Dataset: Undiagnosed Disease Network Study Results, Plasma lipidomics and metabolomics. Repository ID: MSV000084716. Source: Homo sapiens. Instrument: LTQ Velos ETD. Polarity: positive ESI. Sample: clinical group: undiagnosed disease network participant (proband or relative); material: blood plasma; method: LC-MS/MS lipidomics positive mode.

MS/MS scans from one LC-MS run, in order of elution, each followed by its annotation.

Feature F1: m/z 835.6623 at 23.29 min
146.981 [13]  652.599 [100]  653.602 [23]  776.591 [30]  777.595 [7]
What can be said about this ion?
Ion C47H93N2NaO6P+, likely [M+Na]+ of C47H93N2O6P; structure open. Estimated probability 0.95.
Peak assignments: 146.981: C2H5NaO4P+; 776.591: C44H84NNaO6P+ loss of C3H9N

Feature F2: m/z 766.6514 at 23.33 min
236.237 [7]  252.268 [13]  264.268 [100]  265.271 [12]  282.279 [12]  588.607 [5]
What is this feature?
Ion C46H88NO7+, likely [M+H-H2O]+ of C46H89NO8; structure open. Estimated probability 0.99.
Peak assignments: 236.237: C16H30N+; 252.268: C17H34N+; 264.268: C18H34N+; 282.279: C18H36NO+; 588.607: C40H78NO+

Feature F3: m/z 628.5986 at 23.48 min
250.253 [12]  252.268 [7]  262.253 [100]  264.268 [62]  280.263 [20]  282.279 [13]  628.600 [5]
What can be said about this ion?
ceramide; Cer 42:3;O2; C42H79NO3; [M+H-H2O]+.
Peak assignments: 250.253: C17H32N+; 252.268: C17H34N+; 262.253: C18H32N+; 264.268: C18H34N+; 280.263: C18H34NO+; 282.279: C18H36NO+; 628.600: C42H78NO2+ (precursor)

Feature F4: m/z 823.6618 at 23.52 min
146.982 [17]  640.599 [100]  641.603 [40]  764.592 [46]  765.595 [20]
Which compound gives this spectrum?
Ion C46H93N2NaO6P+, likely [M+Na]+ of C46H93N2O6P; structure open. Estimated probability 0.98.
Peak assignments: 146.982: C2H5NaO4P+; 764.592: C43H84NNaO6P+ loss of C3H9N

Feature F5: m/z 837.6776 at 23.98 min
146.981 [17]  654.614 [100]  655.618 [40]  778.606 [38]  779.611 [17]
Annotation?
Ion C47H95N2NaO6P+, likely [M+Na]+ of C47H95N2O6P; structure open. Class: Sphingolipids. Estimated probability 0.99.
Peak assignments: 146.981: C2H5NaO4P+; 778.606: C44H86NNaO6P+ loss of C3H9N

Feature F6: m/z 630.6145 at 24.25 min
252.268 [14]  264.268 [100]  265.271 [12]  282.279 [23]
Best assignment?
The ion is C42H80NO2+. Class: Sphingolipids. Estimated probability 1.00.
Peak assignments: 252.268: C17H34N+; 264.268: C18H34N+; 282.279: C18H36NO+

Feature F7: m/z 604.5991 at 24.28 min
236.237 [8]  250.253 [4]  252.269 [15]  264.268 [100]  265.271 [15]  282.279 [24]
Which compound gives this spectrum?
Fragments are those of a ceramide. Mass fits Cer 18:1;O2/22:0, C40H79NO3, as [M+H-H2O]+.
Peak assignments: 236.237: C16H30N+; 250.253: C17H32N+; 252.269: C17H34N+; 264.268: C18H34N+; 282.279: C18H36NO+

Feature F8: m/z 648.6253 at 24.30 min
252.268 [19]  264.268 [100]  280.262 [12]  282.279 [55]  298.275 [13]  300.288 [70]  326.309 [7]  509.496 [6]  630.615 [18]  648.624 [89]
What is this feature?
[M+H]+ of Cer 18:1;O2/24:1, C42H81NO3 (rule-based lipid annotation).
Peak assignments: 252.268: C17H34N+; 264.268: C18H34N+; 280.262: C18H34NO+; 282.279: C18H36NO+; 300.288: C18H38NO2+; 630.615: C42H80NO2+ loss of H2O; 648.624: C42H82NO3+ (precursor)

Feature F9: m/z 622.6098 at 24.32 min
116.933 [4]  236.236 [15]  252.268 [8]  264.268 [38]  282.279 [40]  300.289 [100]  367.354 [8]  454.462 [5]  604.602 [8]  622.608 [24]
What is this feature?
ceramide; Cer 40:1;O2; C40H79NO3; [M+H]+.
Peak assignments: 236.236: C16H30N+; 252.268: C17H34N+; 264.268: C18H34N+; 282.279: C18H36NO+; 300.289: C18H38NO2+; 604.602: C40H78NO2+ loss of H2O; 622.608: C40H80NO3+ (precursor)

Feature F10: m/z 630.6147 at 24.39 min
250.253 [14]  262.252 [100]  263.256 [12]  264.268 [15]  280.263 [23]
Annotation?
The ion is C42H80NO2+. Class: Fatty Acyls. Estimated probability 1.00.
Peak assignments: 250.253: C17H32N+; 262.252: C18H32N+; 264.268: C18H34N+; 280.263: C18H34NO+

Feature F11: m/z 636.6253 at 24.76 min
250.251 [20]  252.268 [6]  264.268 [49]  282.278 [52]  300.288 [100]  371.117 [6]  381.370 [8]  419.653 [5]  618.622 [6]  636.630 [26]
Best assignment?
Lipid: Cer 41:1;O2 (C41H81NO3, [M+H]+). Sum composition; the individual chains are not resolved.
Peak assignments: 250.251: C17H32N+; 252.268: C17H34N+; 264.268: C18H34N+; 282.278: C18H36NO+; 300.288: C18H38NO2+; 381.370: C25H49O2+; 636.630: C41H82NO3+ (precursor)

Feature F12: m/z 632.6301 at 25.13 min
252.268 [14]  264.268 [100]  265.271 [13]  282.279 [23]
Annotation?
Cer 18:1;O2/24:0, C42H83NO3, [M+H-H2O]+; ceramide by its class-specific fragments.
Peak assignments: 252.268: C17H34N+; 264.268: C18H34N+; 282.279: C18H36NO+

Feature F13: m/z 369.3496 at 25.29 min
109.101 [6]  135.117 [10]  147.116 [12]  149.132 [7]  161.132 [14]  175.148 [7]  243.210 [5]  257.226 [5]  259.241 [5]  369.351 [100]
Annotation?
The ion is C27H45+. Estimated probability 1.00.
Peak assignments: 109.101: C8H13+; 135.117: C10H15+; 147.116: C11H15+; 149.132: C11H17+; 161.132: C12H17+; 175.148: C13H19+; 243.210: C18H27+; 257.226: C19H29+; 259.241: C19H31+; 369.351: C27H45+ (precursor)

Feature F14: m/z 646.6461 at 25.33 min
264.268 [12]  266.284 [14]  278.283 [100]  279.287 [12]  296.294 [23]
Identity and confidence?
The ion is C43H84NO2+. Class: Sphingolipids. Estimated probability 0.99.
Peak assignments: 264.268: C18H34N+; 266.284: C18H36N+; 278.283: C19H36N+; 296.294: C19H38NO+

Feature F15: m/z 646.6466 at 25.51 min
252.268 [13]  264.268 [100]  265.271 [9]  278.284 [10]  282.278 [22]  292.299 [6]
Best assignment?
Level 3: Cer 18:1;O2/25:0 | C43H85NO3 | [M+H-H2O]+.
Peak assignments: 252.268: C17H34N+; 264.268: C18H34N+; 278.284: C19H36N+; 282.278: C18H36NO+; 292.299: C20H38N+

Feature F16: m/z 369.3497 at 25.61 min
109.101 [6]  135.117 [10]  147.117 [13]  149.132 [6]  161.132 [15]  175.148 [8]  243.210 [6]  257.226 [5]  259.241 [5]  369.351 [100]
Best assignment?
The ion is C27H45+. Estimated probability 1.00.
Peak assignments: 109.101: C8H13+; 135.117: C10H15+; 147.117: C11H15+; 149.132: C11H17+; 161.132: C12H17+; 175.148: C13H19+; 243.210: C18H27+; 257.226: C19H29+; 259.241: C19H31+; 369.351: C27H45+ (precursor)

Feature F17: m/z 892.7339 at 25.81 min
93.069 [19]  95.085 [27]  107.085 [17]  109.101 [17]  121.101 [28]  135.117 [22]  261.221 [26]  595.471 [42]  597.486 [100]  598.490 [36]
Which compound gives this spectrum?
Lipid: TG 54:8 (C57H94O6, [M+NH4]+). Sum composition; the individual chains are not resolved.
Peak assignments: 93.069: C7H9+; 95.085: C7H11+; 107.085: C8H11+; 109.101: C8H13+; 121.101: C9H13+; 135.117: C10H15+; 261.221: C18H29O+; 595.471: C39H63O4+; 597.486: C39H65O4+

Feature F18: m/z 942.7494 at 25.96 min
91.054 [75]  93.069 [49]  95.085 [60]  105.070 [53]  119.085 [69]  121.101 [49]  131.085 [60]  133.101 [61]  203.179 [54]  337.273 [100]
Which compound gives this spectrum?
triacylglycerol; TG 58:11; C61H96O6; [M+NH4]+.
Peak assignments: 91.054: C7H7+; 93.069: C7H9+; 95.085: C7H11+; 105.070: C8H9+; 119.085: C9H11+; 121.101: C9H13+; 131.085: C10H11+; 133.101: C10H13+; 203.179: C15H23+; 337.273: C21H37O3+

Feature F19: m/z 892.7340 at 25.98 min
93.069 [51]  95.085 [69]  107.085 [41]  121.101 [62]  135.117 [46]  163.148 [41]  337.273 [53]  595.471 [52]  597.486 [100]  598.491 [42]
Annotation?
triacylglycerol; TG 54:8; C57H94O6; [M+NH4]+.
Peak assignments: 93.069: C7H9+; 95.085: C7H11+; 107.085: C8H11+; 121.101: C9H13+; 135.117: C10H15+; 163.148: C12H19+; 337.273: C21H37O3+; 595.471: C39H63O4+; 597.486: C39H65O4+

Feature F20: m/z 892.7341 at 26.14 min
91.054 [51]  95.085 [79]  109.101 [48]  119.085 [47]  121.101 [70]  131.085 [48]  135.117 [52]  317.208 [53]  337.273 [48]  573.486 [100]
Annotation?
Lipid: TG 54:8 (C57H94O6, [M+NH4]+).
Peak assignments: 91.054: C7H7+; 95.085: C7H11+; 109.101: C8H13+; 119.085: C9H11+; 121.101: C9H13+; 131.085: C10H11+; 135.117: C10H15+; 337.273: C21H37O3+; 573.486: C37H65O4+

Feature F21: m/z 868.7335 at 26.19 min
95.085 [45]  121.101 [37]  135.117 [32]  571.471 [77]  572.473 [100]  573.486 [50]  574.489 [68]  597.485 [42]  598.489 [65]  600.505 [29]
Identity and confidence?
triacylglycerol; TG 52:6; C55H94O6; [M+NH4]+.
Peak assignments: 95.085: C7H11+; 121.101: C9H13+; 135.117: C10H15+; 571.471: C37H63O4+; 573.486: C37H65O4+; 597.485: C39H65O4+

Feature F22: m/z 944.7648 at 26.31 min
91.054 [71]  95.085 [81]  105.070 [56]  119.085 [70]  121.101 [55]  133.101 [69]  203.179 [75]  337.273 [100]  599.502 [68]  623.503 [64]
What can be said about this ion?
Level 3: TG 58:10 | C61H98O6 | [M+NH4]+.
Peak assignments: 91.054: C7H7+; 95.085: C7H11+; 105.070: C8H9+; 119.085: C9H11+; 121.101: C9H13+; 133.101: C10H13+; 203.179: C15H23+; 337.273: C21H37O3+; 599.502: C39H67O4+; 623.503: C41H67O4+

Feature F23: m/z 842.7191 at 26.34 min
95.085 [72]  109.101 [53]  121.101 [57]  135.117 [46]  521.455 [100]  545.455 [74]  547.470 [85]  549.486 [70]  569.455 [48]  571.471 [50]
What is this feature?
Lipid: TG 50:5 (C53H92O6, [M+NH4]+).
Peak assignments: 95.085: C7H11+; 109.101: C8H13+; 121.101: C9H13+; 135.117: C10H15+; 521.455: C33H61O4+; 545.455: C35H61O4+; 547.470: C35H63O4+; 549.486: C35H65O4+; 569.455: C37H61O4+; 571.471: C37H63O4+

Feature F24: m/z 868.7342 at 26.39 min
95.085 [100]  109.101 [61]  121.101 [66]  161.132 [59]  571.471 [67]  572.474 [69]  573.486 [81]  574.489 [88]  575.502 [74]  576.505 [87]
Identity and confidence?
Lipid: TG 52:6 (C55H94O6, [M+NH4]+).
Peak assignments: 95.085: C7H11+; 109.101: C8H13+; 121.101: C9H13+; 161.132: C12H17+; 571.471: C37H63O4+; 573.486: C37H65O4+; 575.502: C37H67O4+

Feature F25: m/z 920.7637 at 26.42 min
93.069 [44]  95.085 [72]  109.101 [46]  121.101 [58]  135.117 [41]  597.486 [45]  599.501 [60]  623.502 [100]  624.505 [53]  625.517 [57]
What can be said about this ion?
triacylglycerol; TG 56:8; C59H98O6; [M+NH4]+. Only the total of carbons and double bonds is known.
Peak assignments: 93.069: C7H9+; 95.085: C7H11+; 109.101: C8H13+; 121.101: C9H13+; 135.117: C10H15+; 597.486: C39H65O4+; 599.501: C39H67O4+; 623.502: C41H67O4+; 625.517: C41H69O4+

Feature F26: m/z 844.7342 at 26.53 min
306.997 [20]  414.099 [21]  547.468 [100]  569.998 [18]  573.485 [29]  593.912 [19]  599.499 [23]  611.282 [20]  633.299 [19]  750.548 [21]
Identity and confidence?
[M+NH4]+ of TG 50:4, C53H94O6 (rule-based lipid annotation). Only the total of carbons and double bonds is known.
Peak assignments: 573.485: C37H65O4+; 599.499: C39H67O4+

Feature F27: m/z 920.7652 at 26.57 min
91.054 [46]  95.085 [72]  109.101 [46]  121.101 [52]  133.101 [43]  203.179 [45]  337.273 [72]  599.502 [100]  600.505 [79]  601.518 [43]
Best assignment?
[M+NH4]+ of TG 56:8, C59H98O6 (rule-based lipid annotation).
Peak assignments: 91.054: C7H7+; 95.085: C7H11+; 109.101: C8H13+; 121.101: C9H13+; 133.101: C10H13+; 203.179: C15H23+; 337.273: C21H37O3+; 599.502: C39H67O4+; 601.518: C39H69O4+

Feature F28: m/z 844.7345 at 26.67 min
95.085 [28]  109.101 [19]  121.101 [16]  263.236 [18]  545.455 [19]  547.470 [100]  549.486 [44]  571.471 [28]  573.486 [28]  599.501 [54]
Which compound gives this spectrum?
Level 3: TG 50:4 | C53H94O6 | [M+NH4]+.
Peak assignments: 95.085: C7H11+; 109.101: C8H13+; 121.101: C9H13+; 263.236: C18H31O+; 545.455: C35H61O4+; 547.470: C35H63O4+; 549.486: C35H65O4+; 571.471: C37H63O4+; 573.486: C37H65O4+; 599.501: C39H67O4+

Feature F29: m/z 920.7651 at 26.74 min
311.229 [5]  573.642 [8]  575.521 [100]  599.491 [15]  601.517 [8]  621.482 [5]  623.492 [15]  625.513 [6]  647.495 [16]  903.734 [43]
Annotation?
Ion C59H102NO6+, likely [M+NH4]+ of C59H98O6; structure open. Estimated probability 1.00.
Peak assignments: 575.521: C34H71O6+; 599.491: C38H65NO4+•; 601.517: C39H69O4+

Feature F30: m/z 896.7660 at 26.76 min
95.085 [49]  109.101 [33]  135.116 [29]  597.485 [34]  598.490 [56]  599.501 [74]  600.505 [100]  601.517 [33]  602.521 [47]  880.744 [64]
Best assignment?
[M+NH4]+ of TG 54:6, C57H98O6 (rule-based lipid annotation). Sum composition; the individual chains are not resolved.
Peak assignments: 95.085: C7H11+; 109.101: C8H13+; 135.116: C10H15+; 597.485: C39H65O4+; 599.501: C39H67O4+; 601.517: C39H69O4+

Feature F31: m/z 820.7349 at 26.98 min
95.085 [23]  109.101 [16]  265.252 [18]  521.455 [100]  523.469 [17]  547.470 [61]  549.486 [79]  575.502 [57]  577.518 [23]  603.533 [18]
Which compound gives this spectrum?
Lipid: TG 48:2 (C51H94O6, [M+NH4]+).
Peak assignments: 95.085: C7H11+; 109.101: C8H13+; 265.252: C18H33O+; 521.455: C33H61O4+; 523.469: C33H63O4+; 547.470: C35H63O4+; 549.486: C35H65O4+; 575.502: C37H67O4+; 577.518: C37H69O4+; 603.533: C39H71O4+

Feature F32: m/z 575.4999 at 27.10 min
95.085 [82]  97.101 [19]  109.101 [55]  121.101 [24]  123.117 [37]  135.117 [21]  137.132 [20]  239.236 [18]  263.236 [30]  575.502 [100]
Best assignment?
The ion is C37H67O4+. Estimated probability 0.99.
Peak assignments: 95.085: C7H11+; 97.101: C7H13+; 109.101: C8H13+; 121.101: C9H13+; 123.117: C9H15+; 135.117: C10H15+; 137.132: C10H17+; 239.236: C16H31O+; 263.236: C18H31O+; 575.502: C37H67O4+ (precursor)

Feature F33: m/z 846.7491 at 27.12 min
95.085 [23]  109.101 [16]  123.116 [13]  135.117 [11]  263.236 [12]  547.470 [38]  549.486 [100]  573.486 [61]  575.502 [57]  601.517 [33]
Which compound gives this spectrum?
Lipid: TG 50:3 (C53H96O6, [M+NH4]+). Sum composition; the individual chains are not resolved.
Peak assignments: 95.085: C7H11+; 109.101: C8H13+; 123.116: C9H15+; 135.117: C10H15+; 263.236: C18H31O+; 547.470: C35H63O4+; 549.486: C35H65O4+; 573.486: C37H65O4+; 575.502: C37H67O4+; 601.517: C39H69O4+

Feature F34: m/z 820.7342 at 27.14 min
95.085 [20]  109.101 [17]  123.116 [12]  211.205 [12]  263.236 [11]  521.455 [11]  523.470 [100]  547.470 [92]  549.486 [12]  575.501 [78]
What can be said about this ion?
Lipid: TG 48:2 (C51H94O6, [M+NH4]+).
Peak assignments: 95.085: C7H11+; 109.101: C8H13+; 123.116: C9H15+; 211.205: C14H27O+; 263.236: C18H31O+; 521.455: C33H61O4+; 523.470: C33H63O4+; 547.470: C35H63O4+; 549.486: C35H65O4+; 575.501: C37H67O4+

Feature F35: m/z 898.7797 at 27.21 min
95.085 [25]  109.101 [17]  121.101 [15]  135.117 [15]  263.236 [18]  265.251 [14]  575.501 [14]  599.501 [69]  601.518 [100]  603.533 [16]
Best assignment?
[M+NH4]+ of TG 54:5, C57H100O6 (rule-based lipid annotation).
Peak assignments: 95.085: C7H11+; 109.101: C8H13+; 121.101: C9H13+; 135.117: C10H15+; 263.236: C18H31O+; 265.251: C18H33O+; 575.501: C37H67O4+; 599.501: C39H67O4+; 601.518: C39H69O4+; 603.533: C39H71O4+

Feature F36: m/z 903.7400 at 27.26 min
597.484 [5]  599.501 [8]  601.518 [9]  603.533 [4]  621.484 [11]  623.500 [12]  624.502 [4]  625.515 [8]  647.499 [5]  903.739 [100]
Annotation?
Ion C57H100NaO6+, likely [M+Na]+ of C57H100O6; structure open. Class: Glycerolipids. Estimated probability 0.96.
Peak assignments: 599.501: C39H67O4+; 601.518: C39H69O4+; 603.533: C39H71O4+; 647.499: C41H68NaO4+; 903.739: C57H100NaO6+ (precursor)

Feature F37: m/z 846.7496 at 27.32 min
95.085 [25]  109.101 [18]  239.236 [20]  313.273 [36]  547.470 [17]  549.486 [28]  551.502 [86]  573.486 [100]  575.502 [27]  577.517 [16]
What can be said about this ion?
triacylglycerol; TG 50:3; C53H96O6; [M+NH4]+.
Peak assignments: 95.085: C7H11+; 109.101: C8H13+; 239.236: C16H31O+; 313.273: C19H37O3+; 547.470: C35H63O4+; 549.486: C35H65O4+; 551.502: C35H67O4+; 573.486: C37H65O4+; 575.502: C37H67O4+; 577.517: C37H69O4+

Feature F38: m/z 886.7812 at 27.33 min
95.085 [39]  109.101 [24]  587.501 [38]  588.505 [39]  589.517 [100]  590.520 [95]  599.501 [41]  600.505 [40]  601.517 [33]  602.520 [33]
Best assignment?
[M+NH4]+ of TG 53:4, C56H100O6 (rule-based lipid annotation).
Peak assignments: 95.085: C7H11+; 109.101: C8H13+; 587.501: C38H67O4+; 589.517: C38H69O4+; 599.501: C39H67O4+; 601.517: C39H69O4+
